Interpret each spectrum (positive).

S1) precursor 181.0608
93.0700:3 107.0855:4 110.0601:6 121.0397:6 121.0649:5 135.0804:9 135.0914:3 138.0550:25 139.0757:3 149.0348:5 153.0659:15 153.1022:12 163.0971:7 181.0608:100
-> Composition C8H9N2O3+; not identified further. RT = 0.5 min.
Peaks:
  93.0700 = C7H9+ (CN2O3 lost)
  110.0601 = C6H8NO+ (C2HNO2 lost)
  121.0397 = C6H5N2O+ (C2H4O2 lost)
  138.0550 = C7H8NO2+ (HNCO lost)
  149.0348 = C7H5N2O2+ (CH4O lost)
  153.0659 = C7H9N2O2+ (CO lost)
  181.0608 = C8H9N2O3+ (precursor)

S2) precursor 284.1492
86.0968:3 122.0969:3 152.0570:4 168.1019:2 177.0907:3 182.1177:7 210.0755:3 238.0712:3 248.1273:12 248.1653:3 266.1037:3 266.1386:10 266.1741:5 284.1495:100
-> Tentative composition C14H22NO5+. RT = 0.8 min.
Peaks:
  86.0968 = C5H12N+
  122.0969 = C8H12N+
  168.1019 = C9H14NO2+
  177.0907 = C11H13O2+
  182.1177 = C10H16NO2+
  210.0755 = C10H12NO4+ (C4H10O lost)
  248.1273 = C14H18NO3+ (2 H2O lost)
  266.1386 = C14H20NO4+ (H2O lost)
  284.1495 = C14H22NO5+ (precursor)

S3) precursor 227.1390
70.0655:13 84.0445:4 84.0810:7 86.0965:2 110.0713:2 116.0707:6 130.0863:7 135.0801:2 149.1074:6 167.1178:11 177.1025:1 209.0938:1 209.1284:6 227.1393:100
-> Likely formula C11H18N2O3 ([M+H]+, ion C11H19N2O3+). RT = 0.6 min.
Peaks:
  70.0655 = C4H8N+
  84.0445 = C4H6NO+
  84.0810 = C5H10N+
  86.0965 = C5H12N+
  116.0707 = C5H10NO2+
  130.0863 = C6H12NO2+ (C5H7NO lost)
  149.1074 = C9H13N2+ (C2H6O3 lost)
  167.1178 = C9H15N2O+ (C2H4O2 lost)
  177.1025 = C10H13N2O+ (CH6O2 lost)
  209.1284 = C11H17N2O2+ (H2O lost)
  227.1393 = C11H19N2O3+ (precursor)

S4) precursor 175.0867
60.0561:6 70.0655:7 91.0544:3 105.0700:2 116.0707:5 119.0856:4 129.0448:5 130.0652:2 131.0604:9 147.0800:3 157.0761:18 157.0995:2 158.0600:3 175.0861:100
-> Likely formula C10H10N2O ([M+H]+, ion C10H11N2O+). RT = 0.6 min.
Peaks:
  70.0655 = C4H8N+
  91.0544 = C7H7+ (C3H4N2O lost)
  105.0700 = C8H9+ (C2H2N2O lost)
  119.0856 = C9H11+ (CN2O lost)
  129.0448 = C8H5N2+ (C2H6O lost)
  130.0652 = C9H8N+ (CH3NO lost)
  131.0604 = C8H7N2+ (C2H4O lost)
  157.0761 = C10H9N2+ (H2O lost)
  158.0600 = C10H8NO+ (NH3 lost)
  175.0861 = C10H11N2O+ (precursor)

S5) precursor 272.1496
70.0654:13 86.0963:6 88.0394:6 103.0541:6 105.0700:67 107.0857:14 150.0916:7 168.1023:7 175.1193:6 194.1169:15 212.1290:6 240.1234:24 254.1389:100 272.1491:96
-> Likely formula C13H21NO5 ([M+H]+, ion C13H22NO5+). RT = 1.0 min.
Peaks:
  70.0654 = C4H8N+
  86.0963 = C5H12N+
  88.0394 = C3H6NO2+
  103.0541 = C8H7+
  105.0700 = C8H9+
  107.0857 = C8H11+
  150.0916 = C9H12NO+
  168.1023 = C9H14NO2+
  194.1169 = C11H16NO2+ (C2H6O3 lost)
  212.1290 = C11H18NO3+ (C2H4O2 lost)
  240.1234 = C12H18NO4+ (CH4O lost)
  254.1389 = C13H20NO4+ (H2O lost)
  272.1491 = C13H22NO5+ (precursor)

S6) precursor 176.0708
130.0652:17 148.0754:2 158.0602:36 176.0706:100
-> Likely formula C10H9NO2 ([M+H]+, ion C10H10NO2+). RT = 1.1 min.
Peaks:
  130.0652 = C9H8N+ (CH2O2 lost)
  148.0754 = C9H10NO+ (CO lost)
  158.0602 = C10H8NO+ (H2O lost)
  176.0706 = C10H10NO2+ (precursor)

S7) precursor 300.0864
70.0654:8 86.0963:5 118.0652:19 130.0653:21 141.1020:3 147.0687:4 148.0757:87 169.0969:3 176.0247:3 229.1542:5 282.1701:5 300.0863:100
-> Composition C16H14NO5+; not identified further. This ion alone may not settle the call. RT = 1.4 min.
Peaks:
  70.0654 = C4H8N+
  118.0652 = C8H8N+
  130.0653 = C9H8N+
  148.0757 = C9H10NO+
  300.0863 = C16H14NO5+ (precursor)

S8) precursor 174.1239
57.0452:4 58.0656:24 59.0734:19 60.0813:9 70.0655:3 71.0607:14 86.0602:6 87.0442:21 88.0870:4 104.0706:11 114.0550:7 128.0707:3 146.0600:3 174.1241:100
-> Likely formula C7H15N3O2 ([M+H]+, ion C7H16N3O2+). RT = 0.4 min.
Peaks:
  57.0452 = C2H5N2+
  58.0656 = C3H8N+
  60.0813 = C3H10N+
  70.0655 = C4H8N+
  71.0607 = C3H7N2+
  86.0602 = C4H8NO+ (C3H8N2O lost)
  87.0442 = C4H7O2+ (C3H9N3 lost)
  88.0870 = C3H10N3+ (C4H6O2 lost)
  104.0706 = C4H10NO2+ (C3H6N2 lost)
  114.0550 = C5H8NO2+ (C2H8N2 lost)
  128.0707 = C6H10NO2+ (CH6N2 lost)
  174.1241 = C7H16N3O2+ (precursor)

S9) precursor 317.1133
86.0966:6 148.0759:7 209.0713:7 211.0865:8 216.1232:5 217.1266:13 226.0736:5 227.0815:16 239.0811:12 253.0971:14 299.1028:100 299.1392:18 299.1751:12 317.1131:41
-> Likely formula C16H16N2O5 ([M+H]+, ion C16H17N2O5+). RT = 1.4 min.
Peaks:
  148.0759 = C9H10NO+
  209.0713 = C13H9N2O+
  211.0865 = C13H11N2O+
  227.0815 = C13H11N2O2+ (C3H6O3 lost)
  239.0811 = C14H11N2O2+ (C2H6O3 lost)
  253.0971 = C15H13N2O2+ (CH2O2 + H2O lost)
  299.1028 = C16H15N2O4+ (H2O lost)
  317.1131 = C16H17N2O5+ (precursor)

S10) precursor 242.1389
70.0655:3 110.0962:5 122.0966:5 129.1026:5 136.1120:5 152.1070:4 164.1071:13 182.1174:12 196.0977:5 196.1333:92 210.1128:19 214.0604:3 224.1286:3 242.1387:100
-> Likely formula C12H19NO4 ([M+H]+, ion C12H20NO4+). RT = 1.2 min.
Peaks:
  110.0962 = C7H12N+
  122.0966 = C8H12N+
  136.1120 = C9H14N+
  152.1070 = C9H14NO+ (C3H6O3 lost)
  164.1071 = C10H14NO+ (C2H6O3 lost)
  182.1174 = C10H16NO2+ (C2H4O2 lost)
  196.0977 = C10H14NO3+ (C2H6O lost)
  196.1333 = C11H18NO2+ (CH2O2 lost)
  210.1128 = C11H16NO3+ (CH4O lost)
  242.1387 = C12H20NO4+ (precursor)

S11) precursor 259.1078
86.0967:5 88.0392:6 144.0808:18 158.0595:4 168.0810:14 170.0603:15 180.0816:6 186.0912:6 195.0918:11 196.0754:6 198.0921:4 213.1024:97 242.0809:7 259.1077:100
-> Likely formula C14H14N2O3 ([M+H]+, ion C14H15N2O3+). RT = 1.1 min.
Peaks:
  88.0392 = C3H6NO2+
  144.0808 = C10H10N+
  168.0810 = C12H10N+ (C2H5NO3 lost)
  170.0603 = C11H8NO+ (C3H7NO2 lost)
  180.0816 = C13H10N+ (CH5NO3 lost)
  186.0912 = C12H12NO+ (C2H3NO2 lost)
  195.0918 = C13H11N2+ (CH2O2 + H2O lost)
  196.0754 = C13H10NO+ (CH5NO2 lost)
  213.1024 = C13H13N2O+ (CH2O2 lost)
  242.0809 = C14H12NO3+ (NH3 lost)
  259.1077 = C14H15N2O3+ (precursor)

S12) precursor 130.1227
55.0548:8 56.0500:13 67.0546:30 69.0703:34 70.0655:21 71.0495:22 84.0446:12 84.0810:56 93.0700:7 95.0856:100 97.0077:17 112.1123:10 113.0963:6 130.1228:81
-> Composition C7H16NO+; not identified further. RT = 1.2 min.
Peaks:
  55.0548 = C4H7+ (C3H9NO lost)
  56.0500 = C3H6N+ (C4H10O lost)
  67.0546 = C5H7+ (C2H9NO lost)
  69.0703 = C5H9+ (C2H7NO lost)
  70.0655 = C4H8N+ (C3H8O lost)
  71.0495 = C4H7O+ (C3H9N lost)
  84.0810 = C5H10N+ (C2H6O lost)
  95.0856 = C7H11+ (H2O + NH3 lost)
  112.1123 = C7H14N+ (H2O lost)
  113.0963 = C7H13O+ (NH3 lost)
  130.1228 = C7H16NO+ (precursor)

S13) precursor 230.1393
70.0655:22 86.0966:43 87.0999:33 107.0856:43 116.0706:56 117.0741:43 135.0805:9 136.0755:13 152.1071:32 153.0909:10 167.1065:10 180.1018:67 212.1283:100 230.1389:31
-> Likely formula C11H19NO4 ([M+H]+, ion C11H20NO4+). RT = 0.7 min.
Peaks:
  70.0655 = C4H8N+
  86.0966 = C5H12N+
  107.0856 = C8H11+
  116.0706 = C5H10NO2+
  136.0755 = C8H10NO+ (C3H10O3 lost)
  152.1071 = C9H14NO+ (C2H6O3 lost)
  153.0909 = C9H13O2+ (C2H7NO2 lost)
  167.1065 = C10H15O2+ (CH5NO2 lost)
  180.1018 = C10H14NO2+ (CH6O2 lost)
  212.1283 = C11H18NO3+ (H2O lost)
  230.1389 = C11H20NO4+ (precursor)

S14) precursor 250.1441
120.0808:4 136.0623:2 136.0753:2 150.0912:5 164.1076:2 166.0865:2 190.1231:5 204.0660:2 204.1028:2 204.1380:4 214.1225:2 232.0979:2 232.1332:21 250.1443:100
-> Composition C14H20NO3+; not identified further. RT = 0.7 min.
Peaks:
  120.0808 = C8H10N+
  136.0753 = C8H10NO+
  150.0912 = C9H12NO+
  164.1076 = C10H14NO+ (C4H6O2 lost)
  166.0865 = C9H12NO2+ (C5H8O lost)
  190.1231 = C12H16NO+ (C2H4O2 lost)
  204.1028 = C12H14NO2+ (C2H6O lost)
  204.1380 = C13H18NO+ (CH2O2 lost)
  214.1225 = C14H16NO+ (2 H2O lost)
  232.1332 = C14H18NO2+ (H2O lost)
  250.1443 = C14H20NO3+ (precursor)

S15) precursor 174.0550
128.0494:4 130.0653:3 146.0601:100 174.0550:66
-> Composition C10H8NO2+; not identified further. RT = 1.2 min.
Peaks:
  146.0601 = C9H8NO+ (CO lost)
  174.0550 = C10H8NO2+ (precursor)

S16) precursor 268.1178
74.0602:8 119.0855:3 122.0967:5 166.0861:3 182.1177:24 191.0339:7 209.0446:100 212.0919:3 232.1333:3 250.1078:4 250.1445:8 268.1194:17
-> Likely formula C13H18NO5 ([M]+, ion C13H18NO5+). RT = 1.0 min.
Peaks:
  74.0602 = C3H8NO+
  122.0967 = C8H12N+
  182.1177 = C10H16NO2+ (C3H2O3 lost)
  191.0339 = C10H7O4+ (C3H11NO lost)
  209.0446 = C10H9O5+ (C3H9N lost)
  268.1194 = C13H18NO5+ (precursor)
Ranked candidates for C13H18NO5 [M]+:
  C[N+](C)(C)CCOC(=O)c1ccc(O)c(C(=O)O)c1 (in silico), p=6%
  C[N+](C)(C)CCOC(=O)c1cccc(O)c1C(=O)O (in silico), p=6%
  C[N+](C)(C)CCOC(=O)c1cc(C(=O)O)ccc1O (in silico), p=3%
  not listed, p=85%

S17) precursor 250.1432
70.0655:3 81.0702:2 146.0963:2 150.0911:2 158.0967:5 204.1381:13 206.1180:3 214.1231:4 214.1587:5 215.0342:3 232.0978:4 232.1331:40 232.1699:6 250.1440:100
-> Tentative composition C14H20NO3+. RT = 1.5 min.
Peaks:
  70.0655 = C4H8N+
  81.0702 = C6H9+
  146.0963 = C10H12N+
  150.0911 = C9H12NO+
  158.0967 = C11H12N+ (C3H8O3 lost)
  204.1381 = C13H18NO+ (CH2O2 lost)
  206.1180 = C12H16NO2+ (C2H4O lost)
  214.1231 = C14H16NO+ (2 H2O lost)
  232.1331 = C14H18NO2+ (H2O lost)
  250.1440 = C14H20NO3+ (precursor)

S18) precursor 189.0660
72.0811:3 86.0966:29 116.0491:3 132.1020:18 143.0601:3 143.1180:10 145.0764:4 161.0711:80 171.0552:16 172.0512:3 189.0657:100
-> Likely formula C10H8N2O2 ([M+H]+, ion C10H9N2O2+). RT = 0.7 min.
Peaks:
  145.0764 = C9H9N2+ (CO2 lost)
  161.0711 = C9H9N2O+ (CO lost)
  171.0552 = C10H7N2O+ (H2O lost)
  189.0657 = C10H9N2O2+ (precursor)

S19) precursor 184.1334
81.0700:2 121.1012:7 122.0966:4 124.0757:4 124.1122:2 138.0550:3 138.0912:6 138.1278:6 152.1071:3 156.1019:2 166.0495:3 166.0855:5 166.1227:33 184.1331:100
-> Composition C10H18NO2+; not identified further. RT = 0.7 min.
Peaks:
  81.0700 = C6H9+
  122.0966 = C8H12N+ (C2H6O2 lost)
  124.0757 = C7H10NO+ (C3H8O lost)
  124.1122 = C8H14N+ (C2H4O2 lost)
  138.0912 = C8H12NO+ (C2H6O lost)
  138.1278 = C9H16N+ (CH2O2 lost)
  152.1071 = C9H14NO+ (CH4O lost)
  156.1019 = C8H14NO2+ (C2H4 lost)
  166.1227 = C10H16NO+ (H2O lost)
  184.1331 = C10H18NO2+ (precursor)

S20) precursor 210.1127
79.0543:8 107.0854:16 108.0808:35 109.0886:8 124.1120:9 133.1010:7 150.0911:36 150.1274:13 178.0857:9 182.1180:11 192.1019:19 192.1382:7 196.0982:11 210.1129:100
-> Composition C11H16NO3+; not identified further. RT = 1.4 min.
Peaks:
  79.0543 = C6H7+
  107.0854 = C8H11+
  108.0808 = C7H10N+
  124.1120 = C8H14N+ (C3H2O3 lost)
  150.0911 = C9H12NO+ (C2H4O2 lost)
  178.0857 = C10H12NO2+ (CH4O lost)
  182.1180 = C10H16NO2+ (CO lost)
  192.1019 = C11H14NO2+ (H2O lost)
  210.1129 = C11H16NO3+ (precursor)

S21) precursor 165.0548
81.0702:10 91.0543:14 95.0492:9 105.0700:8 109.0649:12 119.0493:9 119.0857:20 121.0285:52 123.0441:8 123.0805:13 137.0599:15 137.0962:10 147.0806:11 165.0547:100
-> Composition C9H9O3+; not identified further. RT = 0.6 min.
Peaks:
  81.0702 = C6H9+ (C3O3 lost)
  91.0543 = C7H7+ (C2H2O3 lost)
  95.0492 = C6H7O+ (C3H2O2 lost)
  109.0649 = C7H9O+ (C2O2 lost)
  119.0493 = C8H7O+ (CH2O2 lost)
  121.0285 = C7H5O2+ (C2H4O lost)
  123.0441 = C7H7O2+ (C2H2O lost)
  137.0599 = C8H9O2+ (CO lost)
  165.0547 = C9H9O3+ (precursor)

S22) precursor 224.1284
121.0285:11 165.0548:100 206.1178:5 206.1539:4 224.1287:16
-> Composition C12H18NO3+; not identified further. RT = 0.6 min.
Peaks:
  121.0285 = C7H5O2+
  165.0548 = C9H9O3+ (C3H9N lost)
  206.1178 = C12H16NO2+ (H2O lost)
  224.1287 = C12H18NO3+ (precursor)

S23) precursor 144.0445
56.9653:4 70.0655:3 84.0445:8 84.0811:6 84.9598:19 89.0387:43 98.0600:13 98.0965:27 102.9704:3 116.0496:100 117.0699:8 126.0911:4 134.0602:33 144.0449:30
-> Composition C9H6NO+; not identified further. RT = 1.1 min.
Peaks:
  89.0387 = C7H5+ (C2HNO lost)
  116.0496 = C8H6N+ (CO lost)
  144.0449 = C9H6NO+ (precursor)
Ranked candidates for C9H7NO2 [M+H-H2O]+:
  Indole-2-carboxylic acid, O=C(O)c1cc2ccccc2[nH]1, p=21%
  not listed, p=79%

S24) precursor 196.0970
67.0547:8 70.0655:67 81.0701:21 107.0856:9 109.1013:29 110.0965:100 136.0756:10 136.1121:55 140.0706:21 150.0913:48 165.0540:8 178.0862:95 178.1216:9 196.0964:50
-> Likely formula C10H13NO3 ([M+H]+, ion C10H14NO3+). RT = 0.8 min.
Peaks:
  67.0547 = C5H7+
  70.0655 = C4H8N+
  81.0701 = C6H9+
  107.0856 = C8H11+ (C2H3NO3 lost)
  109.1013 = C8H13+ (C2HNO3 lost)
  110.0965 = C7H12N+ (C3H2O3 lost)
  136.0756 = C8H10NO+ (C2H4O2 lost)
  140.0706 = C7H10NO2+ (C3H4O lost)
  150.0913 = C9H12NO+ (CH2O2 lost)
  165.0540 = C9H9O3+ (CH5N lost)
  178.0862 = C10H12NO2+ (H2O lost)
  196.0964 = C10H14NO3+ (precursor)

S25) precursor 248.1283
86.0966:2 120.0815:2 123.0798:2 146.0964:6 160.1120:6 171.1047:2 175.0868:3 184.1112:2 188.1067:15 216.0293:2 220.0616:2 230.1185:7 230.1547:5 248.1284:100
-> Composition C14H18NO3+; not identified further. RT = 0.7 min.
Peaks:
  86.0966 = C5H12N+
  120.0815 = C8H10N+
  146.0964 = C10H12N+
  160.1120 = C11H14N+ (C3H4O3 lost)
  171.1047 = C12H13N+•
  184.1112 = C13H14N+ (CH2O2 + H2O lost)
  188.1067 = C12H14NO+ (C2H4O2 lost)
  230.1185 = C14H16NO2+ (H2O lost)
  248.1284 = C14H18NO3+ (precursor)

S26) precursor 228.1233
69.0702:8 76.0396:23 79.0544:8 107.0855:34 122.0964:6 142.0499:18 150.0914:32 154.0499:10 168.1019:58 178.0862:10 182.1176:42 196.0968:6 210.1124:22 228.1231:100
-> Composition C11H18NO4+; not identified further. RT = 1.5 min.
Peaks:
  69.0702 = C5H9+
  76.0396 = C2H6NO2+
  79.0544 = C6H7+
  107.0855 = C8H11+
  122.0964 = C8H12N+
  142.0499 = C6H8NO3+ (C5H10O lost)
  150.0914 = C9H12NO+ (C2H6O3 lost)
  154.0499 = C7H8NO3+ (C4H10O lost)
  168.1019 = C9H14NO2+ (C2H4O2 lost)
  178.0862 = C10H12NO2+ (CH6O2 lost)
  182.1176 = C10H16NO2+ (CH2O2 lost)
  196.0968 = C10H14NO3+ (CH4O lost)
  210.1124 = C11H16NO3+ (H2O lost)
  228.1231 = C11H18NO4+ (precursor)

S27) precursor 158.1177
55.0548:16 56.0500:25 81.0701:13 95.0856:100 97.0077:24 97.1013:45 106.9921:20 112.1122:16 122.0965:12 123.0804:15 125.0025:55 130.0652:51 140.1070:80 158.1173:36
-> Composition C8H16NO2+; not identified further. RT = 1.3 min.
Peaks:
  55.0548 = C4H7+
  56.0500 = C3H6N+
  81.0701 = C6H9+ (C2H7NO2 lost)
  95.0856 = C7H11+ (CH5NO2 lost)
  97.1013 = C7H13+ (CH3NO2 lost)
  112.1122 = C7H14N+ (CH2O2 lost)
  122.0965 = C8H12N+ (2 H2O lost)
  140.1070 = C8H14NO+ (H2O lost)
  158.1173 = C8H16NO2+ (precursor)

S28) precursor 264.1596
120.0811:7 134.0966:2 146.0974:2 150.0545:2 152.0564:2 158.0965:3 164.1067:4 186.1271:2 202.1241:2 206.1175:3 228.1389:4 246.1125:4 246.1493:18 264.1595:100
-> Composition C15H22NO3+; not identified further. RT = 1.0 min.
Peaks:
  120.0811 = C8H10N+
  134.0966 = C9H12N+
  146.0974 = C10H12N+
  150.0545 = C8H8NO2+
  158.0965 = C11H12N+
  164.1067 = C10H14NO+
  186.1271 = C13H16N+ (C2H6O3 lost)
  206.1175 = C12H16NO2+ (C3H6O lost)
  228.1389 = C15H18NO+ (2 H2O lost)
  246.1493 = C15H20NO2+ (H2O lost)
  264.1595 = C15H22NO3+ (precursor)

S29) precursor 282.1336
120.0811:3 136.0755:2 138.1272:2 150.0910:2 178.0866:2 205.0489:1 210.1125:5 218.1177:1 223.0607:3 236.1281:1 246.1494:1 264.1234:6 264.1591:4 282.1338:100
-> Composition C14H20NO5+; not identified further. RT = 0.9 min.
Peaks:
  120.0811 = C8H10N+
  136.0755 = C8H10NO+
  138.1272 = C9H16N+
  150.0910 = C9H12NO+
  178.0866 = C10H12NO2+
  205.0489 = C11H9O4+ (C3H11NO lost)
  210.1125 = C11H16NO3+ (C3H4O2 lost)
  218.1177 = C13H16NO2+ (CH2O2 + H2O lost)
  223.0607 = C11H11O5+ (C3H9N lost)
  236.1281 = C13H18NO3+ (CH2O2 lost)
  264.1234 = C14H18NO4+ (H2O lost)
  282.1338 = C14H20NO5+ (precursor)
Ranked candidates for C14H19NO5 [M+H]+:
  Sanfetrinem, COC1CCCC2C1=C(C(=O)O)N1C(=O)C(C(C)O)C21, p=30%
  CC(=O)CC(C)NC(Cc1ccc(O)c(O)c1)C(=O)O, p=7%
  not listed, p=63%

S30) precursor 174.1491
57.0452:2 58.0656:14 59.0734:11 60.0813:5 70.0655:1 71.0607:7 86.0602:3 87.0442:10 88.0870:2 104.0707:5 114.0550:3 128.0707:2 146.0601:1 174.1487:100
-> Composition C9H20NO2+; not identified further. RT = 0.4 min.
Peaks:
  58.0656 = C3H8N+
  60.0813 = C3H10N+
  70.0655 = C4H8N+
  86.0602 = C4H8NO+ (C5H12O lost)
  87.0442 = C4H7O2+ (C5H13N lost)
  104.0707 = C4H10NO2+ (C5H10 lost)
  174.1487 = C9H20NO2+ (precursor)

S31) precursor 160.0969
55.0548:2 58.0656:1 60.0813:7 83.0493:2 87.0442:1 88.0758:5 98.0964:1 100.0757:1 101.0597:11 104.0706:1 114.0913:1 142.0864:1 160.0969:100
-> Likely formula C7H13NO3 ([M+H]+, ion C7H14NO3+). RT = 0.3 min.
Peaks:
  55.0548 = C4H7+
  58.0656 = C3H8N+
  60.0813 = C3H10N+
  83.0493 = C5H7O+ (C2H7NO2 lost)
  87.0442 = C4H7O2+ (C3H7NO lost)
  88.0758 = C4H10NO+ (C3H4O2 lost)
  98.0964 = C6H12N+ (CH2O3 lost)
  100.0757 = C5H10NO+ (C2H4O2 lost)
  101.0597 = C5H9O2+ (C2H5NO lost)
  104.0706 = C4H10NO2+ (C3H4O lost)
  114.0913 = C6H12NO+ (CH2O2 lost)
  142.0864 = C7H12NO2+ (H2O lost)
  160.0969 = C7H14NO3+ (precursor)
Ranked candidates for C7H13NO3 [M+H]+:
  C2:0 N-Acyl 5-aminovaleric acid, CC(=O)NCCCCC(=O)O, p=29%
  not listed, p=71%

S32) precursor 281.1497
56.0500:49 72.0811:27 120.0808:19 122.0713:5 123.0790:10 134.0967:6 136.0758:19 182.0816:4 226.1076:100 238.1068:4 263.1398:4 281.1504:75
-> Likely formula C14H20N2O4 ([M+H]+, ion C14H21N2O4+). Class: Carboxylic acids and derivatives. RT = 0.5 min.
Peaks:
  56.0500 = C3H6N+
  72.0811 = C4H10N+
  120.0808 = C8H10N+
  134.0967 = C9H12N+
  136.0758 = C8H10NO+
  182.0816 = C9H12NO3+ (C5H9NO lost)
  226.1076 = C11H16NO4+ (C3H5N lost)
  263.1398 = C14H19N2O3+ (H2O lost)
  281.1504 = C14H21N2O4+ (precursor)
Ranked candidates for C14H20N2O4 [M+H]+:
  Val-Tyr, CC(C)C(N)C(=O)NC(Cc1ccc(O)cc1)C(=O)O, p=25%
  2-(5-aminopentanoylamino)-3-(4-hydroxyphenyl)propanoic acid, NCCCCC(=O)NC(Cc1ccc(O)cc1)C(=O)O, p=13%
  Tyrosyl-Valine, CC(C)C(NC(=O)C(N)Cc1ccc(O)cc1)C(=O)O, p=3%
  not listed, p=59%

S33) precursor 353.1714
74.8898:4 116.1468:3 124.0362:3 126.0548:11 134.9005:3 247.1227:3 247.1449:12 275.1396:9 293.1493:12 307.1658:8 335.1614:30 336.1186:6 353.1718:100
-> Tentative composition C17H25N2O6+. RT = 1.3 min.
Peaks:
  126.0548 = C6H8NO2+
  247.1449 = C14H19N2O2+
  275.1396 = C15H19N2O3+ (C2H6O3 lost)
  293.1493 = C15H21N2O4+ (C2H4O2 lost)
  307.1658 = C16H23N2O4+ (CH2O2 lost)
  335.1614 = C17H23N2O5+ (H2O lost)
  353.1718 = C17H25N2O6+ (precursor)

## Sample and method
Source given for the study: environmental samples
Mass spectrometer: Q Exactive
Method: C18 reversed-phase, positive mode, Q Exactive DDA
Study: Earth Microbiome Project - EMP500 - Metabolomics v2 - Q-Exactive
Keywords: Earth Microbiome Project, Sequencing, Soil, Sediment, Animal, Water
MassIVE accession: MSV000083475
